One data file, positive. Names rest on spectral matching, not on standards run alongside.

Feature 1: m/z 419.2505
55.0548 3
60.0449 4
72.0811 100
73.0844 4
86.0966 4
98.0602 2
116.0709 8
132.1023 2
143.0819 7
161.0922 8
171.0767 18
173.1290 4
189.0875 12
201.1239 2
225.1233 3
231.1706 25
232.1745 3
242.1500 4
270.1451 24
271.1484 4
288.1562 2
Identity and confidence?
Ion C18H35N4O7+, likely [M+H]+ of C18H34N4O7; structure open. Class: Carboxylic acids and derivatives. RT = 2.2 min.
Candidates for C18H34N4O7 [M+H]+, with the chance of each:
CC(C)CC(NC(=O)C(NC(=O)C(NC(=O)C(N)CO)C(C)O)C(C)C)C(=O)O: 0.22
CCC(C)C(NC(=O)C(NC(=O)C(NC(=O)C(N)CO)C(C)O)C(C)C)C(=O)O (in silico): 0.03
none of these: 0.75
Peak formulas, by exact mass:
72.0811 = C4H10N+
86.0966 = C5H12N+
116.0709 = C5H10NO2+
143.0819 = C6H11N2O2+
161.0922 = C6H13N2O3+
171.0767 = C7H11N2O3+
189.0875 = C7H13N2O4+
231.1706 = C11H23N2O3+
270.1451 = C12H20N3O4+

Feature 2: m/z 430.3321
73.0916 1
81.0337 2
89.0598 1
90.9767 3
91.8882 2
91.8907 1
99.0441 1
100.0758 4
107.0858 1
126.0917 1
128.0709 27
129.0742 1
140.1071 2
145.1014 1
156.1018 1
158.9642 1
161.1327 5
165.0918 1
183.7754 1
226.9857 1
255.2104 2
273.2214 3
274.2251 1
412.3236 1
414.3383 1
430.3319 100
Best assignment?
Ion formula C27H44NO3+; adduct and structure open. RT = 3.4 min.
Peak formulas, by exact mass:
81.0337 = C5H5O+
100.0758 = C5H10NO+
107.0858 = C8H11+
126.0917 = C7H12NO+
128.0709 = C6H10NO2+
140.1071 = C8H14NO+
145.1014 = C11H13+
156.1018 = C8H14NO2+
161.1327 = C12H17+
255.2104 = C19H27+
273.2214 = C19H29O+
430.3319 = precursor

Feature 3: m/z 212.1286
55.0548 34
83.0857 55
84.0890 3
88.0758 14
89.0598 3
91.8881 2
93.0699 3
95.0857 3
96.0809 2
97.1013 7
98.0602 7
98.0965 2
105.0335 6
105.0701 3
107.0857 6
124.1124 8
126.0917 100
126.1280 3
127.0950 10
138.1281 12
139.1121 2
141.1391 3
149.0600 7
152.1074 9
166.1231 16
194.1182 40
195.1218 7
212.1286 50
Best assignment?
Ion formula C11H18NO3+; adduct and structure open. RT = 3.2 min.
Peak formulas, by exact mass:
55.0548 = C4H7+
83.0857 = C6H11+
88.0758 = C4H10NO+
97.1013 = C7H13+
98.0602 = C5H8NO+
105.0335 = C7H5O+
107.0857 = C8H11+
124.1124 = C8H14N+
126.0917 = C7H12NO+
138.1281 = C9H16N+
149.0600 = C9H9O2+
152.1074 = C9H14NO+
166.1231 = C10H16NO+
194.1182 = C11H16NO2+
212.1286 = precursor

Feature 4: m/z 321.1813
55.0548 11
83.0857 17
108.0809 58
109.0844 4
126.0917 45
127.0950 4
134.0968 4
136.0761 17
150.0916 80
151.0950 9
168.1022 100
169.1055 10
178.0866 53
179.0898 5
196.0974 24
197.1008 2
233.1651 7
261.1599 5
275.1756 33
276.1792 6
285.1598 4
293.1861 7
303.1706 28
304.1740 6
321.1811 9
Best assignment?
Ion C17H25N2O4+, likely [M+H]+ of C17H24N2O4; structure open. RT = 3.3 min.
Peak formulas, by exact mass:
55.0548 = C4H7+
83.0857 = C6H11+
108.0809 = C7H10N+
126.0917 = C7H12NO+
134.0968 = C9H12N+
136.0761 = C8H10NO+
150.0916 = C9H12NO+
168.1022 = C9H14NO2+
178.0866 = C10H12NO2+
196.0974 = C10H14NO3+
233.1651 = C14H21N2O+
261.1599 = C15H21N2O2+
275.1756 = C16H23N2O2+
293.1861 = C16H25N2O3+
303.1706 = C17H23N2O3+
321.1811 = precursor

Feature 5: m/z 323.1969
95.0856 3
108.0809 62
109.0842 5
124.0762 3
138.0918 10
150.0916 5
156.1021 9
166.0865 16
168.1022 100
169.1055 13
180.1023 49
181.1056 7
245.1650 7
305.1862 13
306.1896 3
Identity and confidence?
Ion formula probably C17H27N2O4+. RT = 3.2 min.
Peak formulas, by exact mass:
108.0809 = C7H10N+
138.0918 = C8H12NO+
150.0916 = C9H12NO+
156.1021 = C8H14NO2+
166.0865 = C9H12NO2+
168.1022 = C9H14NO2+
180.1023 = C10H14NO2+
245.1650 = C15H21N2O+
305.1862 = C17H25N2O3+

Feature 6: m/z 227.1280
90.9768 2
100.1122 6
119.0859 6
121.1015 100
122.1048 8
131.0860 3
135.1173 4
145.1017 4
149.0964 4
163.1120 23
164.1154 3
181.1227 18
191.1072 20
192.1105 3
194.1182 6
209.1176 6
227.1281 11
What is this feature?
Ion formula C12H19O4+; adduct and structure open. RT = 2.6 min.
Peak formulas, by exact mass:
119.0859 = C9H11+
121.1015 = C9H13+
135.1173 = C10H15+
149.0964 = C10H13O+
163.1120 = C11H15O+
181.1227 = C11H17O2+
191.1072 = C12H15O2+
209.1176 = C12H17O3+
227.1281 = precursor

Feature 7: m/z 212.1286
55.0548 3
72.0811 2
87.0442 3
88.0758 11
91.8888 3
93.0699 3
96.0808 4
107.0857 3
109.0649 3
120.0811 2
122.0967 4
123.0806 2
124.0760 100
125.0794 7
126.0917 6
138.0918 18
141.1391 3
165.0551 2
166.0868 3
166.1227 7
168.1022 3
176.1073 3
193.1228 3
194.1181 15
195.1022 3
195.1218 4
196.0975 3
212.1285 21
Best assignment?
Ion formula C11H18NO3+; adduct and structure open. RT = 2.5 min.
Peak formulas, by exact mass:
88.0758 = C4H10NO+
96.0808 = C6H10N+
122.0967 = C8H12N+
124.0760 = C7H10NO+
126.0917 = C7H12NO+
138.0918 = C8H12NO+
166.1227 = C10H16NO+
194.1181 = C11H16NO2+
212.1285 = precursor

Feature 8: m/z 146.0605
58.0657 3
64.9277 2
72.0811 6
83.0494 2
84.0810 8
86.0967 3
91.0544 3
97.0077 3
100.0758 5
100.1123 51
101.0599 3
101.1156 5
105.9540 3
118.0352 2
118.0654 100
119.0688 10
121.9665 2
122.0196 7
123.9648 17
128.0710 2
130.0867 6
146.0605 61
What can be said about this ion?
Ion formula C9H8NO+; adduct and structure open. Class: Indoles and derivatives. RT = 2.9 min.
Peak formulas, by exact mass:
118.0654 = C8H8N+
146.0605 = precursor

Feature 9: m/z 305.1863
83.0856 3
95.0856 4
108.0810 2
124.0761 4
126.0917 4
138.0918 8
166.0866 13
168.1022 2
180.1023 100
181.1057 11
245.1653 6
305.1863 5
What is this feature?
Ion formula C17H25N2O3+; adduct and structure open. RT = 3.0 min.
Peak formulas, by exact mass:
138.0918 = C8H12NO+
166.0866 = C9H12NO2+
180.1023 = C10H14NO2+
245.1653 = C15H21N2O+
305.1863 = precursor

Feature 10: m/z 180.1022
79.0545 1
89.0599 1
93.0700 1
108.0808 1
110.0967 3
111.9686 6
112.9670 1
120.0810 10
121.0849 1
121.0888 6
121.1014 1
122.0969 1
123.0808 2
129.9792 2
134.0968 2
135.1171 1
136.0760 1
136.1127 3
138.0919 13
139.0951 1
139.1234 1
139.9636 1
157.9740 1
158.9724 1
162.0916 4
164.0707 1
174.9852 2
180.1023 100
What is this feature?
Ion formula C10H14NO2+; adduct and structure open. RT = 3.3 min.
Peak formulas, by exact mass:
79.0545 = C6H7+
93.0700 = C7H9+
108.0808 = C7H10N+
110.0967 = C7H12N+
120.0810 = C8H10N+
121.0888 = C8H11N+•
121.1014 = C9H13+
122.0969 = C8H12N+
123.0808 = C8H11O+
134.0968 = C9H12N+
136.0760 = C8H10NO+
136.1127 = C9H14N+
138.0919 = C8H12NO+
162.0916 = C10H12NO+
164.0707 = C9H10NO2+
180.1023 = precursor

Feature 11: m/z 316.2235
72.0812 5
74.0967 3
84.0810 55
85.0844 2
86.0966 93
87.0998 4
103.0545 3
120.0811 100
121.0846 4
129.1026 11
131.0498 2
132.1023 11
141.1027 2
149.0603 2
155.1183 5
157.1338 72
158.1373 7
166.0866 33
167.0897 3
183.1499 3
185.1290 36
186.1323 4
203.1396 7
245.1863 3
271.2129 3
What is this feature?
Ion C15H30N3O4+, likely [M+H]+ of C15H29N3O4; structure open. RT = 2.6 min.
Peak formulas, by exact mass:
72.0812 = C4H10N+
84.0810 = C5H10N+
86.0966 = C5H12N+
120.0811 = C8H10N+
129.1026 = C6H13N2O+
132.1023 = C6H14NO2+
155.1183 = C8H15N2O+
157.1338 = C8H17N2O+
166.0866 = C9H12NO2+
185.1290 = C9H17N2O2+
203.1396 = C9H19N2O3+

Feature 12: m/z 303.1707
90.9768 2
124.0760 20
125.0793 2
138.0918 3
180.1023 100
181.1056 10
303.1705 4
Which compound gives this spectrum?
Ion formula probably C17H23N2O3+. RT = 3.2 min.
Peak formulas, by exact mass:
124.0760 = C7H10NO+
180.1023 = C10H14NO2+
303.1705 = precursor

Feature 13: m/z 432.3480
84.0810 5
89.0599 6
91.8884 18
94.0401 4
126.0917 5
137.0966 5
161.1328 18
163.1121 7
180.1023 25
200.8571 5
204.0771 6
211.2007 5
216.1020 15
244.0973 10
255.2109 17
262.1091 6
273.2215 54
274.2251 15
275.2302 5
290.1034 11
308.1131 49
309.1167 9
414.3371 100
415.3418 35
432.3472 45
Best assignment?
Ion C27H46NO3+, likely [M+H]+ of C27H45NO3; structure open. Class: Steroids and steroid derivatives. RT = 3.5 min.
Peak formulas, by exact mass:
84.0810 = C5H10N+
126.0917 = C7H12NO+
137.0966 = C9H13O+
161.1328 = C12H17+
163.1121 = C11H15O+
180.1023 = C10H14NO2+
216.1020 = C13H14NO2+
255.2109 = C19H27+
273.2215 = C19H29O+
414.3371 = C27H44NO2+
432.3472 = precursor

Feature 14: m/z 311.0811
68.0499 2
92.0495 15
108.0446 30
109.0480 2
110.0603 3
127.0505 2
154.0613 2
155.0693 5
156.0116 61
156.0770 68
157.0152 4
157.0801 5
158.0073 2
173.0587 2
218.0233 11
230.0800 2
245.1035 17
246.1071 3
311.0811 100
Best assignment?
Sulfadimethoxine, C12H14N4O4S, [M+H]+, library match (level 2). SMILES c1(OC)nc(NS(=O)(=O)c2ccc(N)cc2)cc(OC)n1 Alternative with the same formula: Sulfadoxine (COc1ncnc(NS(=O)(=O)c2ccc(N)cc2)c1OC). Compound class: Benzene and substituted derivatives. RT = 3.4 min.
Peak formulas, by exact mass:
92.0495 = C6H6N+
108.0446 = C6H6NO+
110.0603 = C6H8NO+
127.0505 = C5H7N2O2+
154.0613 = C6H8N3O2+
156.0116 = C6H6NO2S+
156.0770 = C6H10N3O2+
218.0233 = C6H8N3O4S+
245.1035 = C12H13N4O2+
311.0811 = precursor

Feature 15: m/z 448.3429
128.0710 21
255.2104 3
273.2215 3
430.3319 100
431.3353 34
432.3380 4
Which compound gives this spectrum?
Ion formula C27H46NO4+; adduct and structure open. Class: Steroids and steroid derivatives. RT = 3.5 min.
Peak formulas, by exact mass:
128.0710 = C6H10NO2+
430.3319 = C27H44NO3+

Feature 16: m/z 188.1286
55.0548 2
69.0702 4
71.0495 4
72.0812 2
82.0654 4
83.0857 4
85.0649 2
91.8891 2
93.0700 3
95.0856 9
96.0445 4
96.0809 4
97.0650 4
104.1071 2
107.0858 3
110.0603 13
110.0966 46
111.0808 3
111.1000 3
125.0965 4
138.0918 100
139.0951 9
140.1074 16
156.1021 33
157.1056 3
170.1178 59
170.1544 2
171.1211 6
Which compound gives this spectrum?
Ion C9H18NO3+, likely [M+H]+ of C9H17NO3; structure open. RT = 2.5 min.
Peak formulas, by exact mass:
69.0702 = C5H9+
71.0495 = C4H7O+
82.0654 = C5H8N+
95.0856 = C7H11+
96.0445 = C5H6NO+
96.0809 = C6H10N+
110.0603 = C6H8NO+
110.0966 = C7H12N+
125.0965 = C8H13O+
138.0918 = C8H12NO+
140.1074 = C8H14NO+
156.1021 = C8H14NO2+
170.1178 = C9H16NO2+

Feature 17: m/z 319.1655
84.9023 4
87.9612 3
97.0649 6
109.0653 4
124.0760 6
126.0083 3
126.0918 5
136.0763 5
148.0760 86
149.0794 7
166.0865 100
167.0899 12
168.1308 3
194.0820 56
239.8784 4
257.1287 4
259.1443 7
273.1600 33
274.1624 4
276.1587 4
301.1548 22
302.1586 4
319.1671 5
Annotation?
Ion C17H23N2O4+, likely [M+H]+ of C17H22N2O4; structure open. RT = 3.2 min.
Peak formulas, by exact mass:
97.0649 = C6H9O+
124.0760 = C7H10NO+
126.0918 = C7H12NO+
136.0763 = C8H10NO+
148.0760 = C9H10NO+
166.0865 = C9H12NO2+
194.0820 = C10H12NO3+
257.1287 = C15H17N2O2+
259.1443 = C15H19N2O2+
273.1600 = C16H21N2O2+
301.1548 = C17H21N2O3+
319.1671 = precursor

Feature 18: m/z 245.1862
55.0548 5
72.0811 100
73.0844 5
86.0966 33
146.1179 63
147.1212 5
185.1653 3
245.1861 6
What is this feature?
Ion C12H25N2O3+, likely [M+H]+ of C12H24N2O3; structure open. Class: Carboxylic acids and derivatives. RT = 2.5 min.
Peak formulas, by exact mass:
55.0548 = C4H7+
72.0811 = C4H10N+
86.0966 = C5H12N+
146.1179 = C7H16NO2+
245.1861 = precursor

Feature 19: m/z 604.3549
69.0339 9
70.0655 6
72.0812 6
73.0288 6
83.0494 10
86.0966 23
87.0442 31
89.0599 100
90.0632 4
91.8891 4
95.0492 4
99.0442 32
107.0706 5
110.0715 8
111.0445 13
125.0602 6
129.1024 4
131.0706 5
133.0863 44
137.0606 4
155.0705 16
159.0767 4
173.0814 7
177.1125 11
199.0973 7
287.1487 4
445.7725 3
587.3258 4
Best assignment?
Ion formula C26H54NO14+; adduct and structure open. RT = 2.7 min.
Peak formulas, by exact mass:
69.0339 = C4H5O+
73.0288 = C3H5O2+
83.0494 = C5H7O+
87.0442 = C4H7O2+
89.0599 = C4H9O2+
95.0492 = C6H7O+
99.0442 = C5H7O2+
107.0706 = C4H11O3+
111.0445 = C6H7O2+
125.0602 = C7H9O2+
131.0706 = C6H11O3+
133.0863 = C6H13O3+
155.0705 = C8H11O3+
173.0814 = C8H13O4+
177.1125 = C8H17O4+
199.0973 = C10H15O4+

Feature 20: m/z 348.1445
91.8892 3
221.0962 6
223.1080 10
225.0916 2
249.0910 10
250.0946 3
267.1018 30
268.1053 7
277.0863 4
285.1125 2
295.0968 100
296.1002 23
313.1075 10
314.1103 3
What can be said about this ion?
Ion C18H22NO6+, likely [M+NH4]+ of C18H18O6; structure open. RT = 3.2 min.
Peak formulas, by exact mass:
221.0962 = C16H13O+
249.0910 = C17H13O2+
267.1018 = C17H15O3+
295.0968 = C18H15O4+
313.1075 = C18H17O5+

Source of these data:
Source: Homo sapiens
MS platform: Q Exactive
Preparation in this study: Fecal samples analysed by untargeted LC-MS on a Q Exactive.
Clinical group: inflammatory bowel disease
Material: feces
Data set: IBD Stool Samples Metabolomics
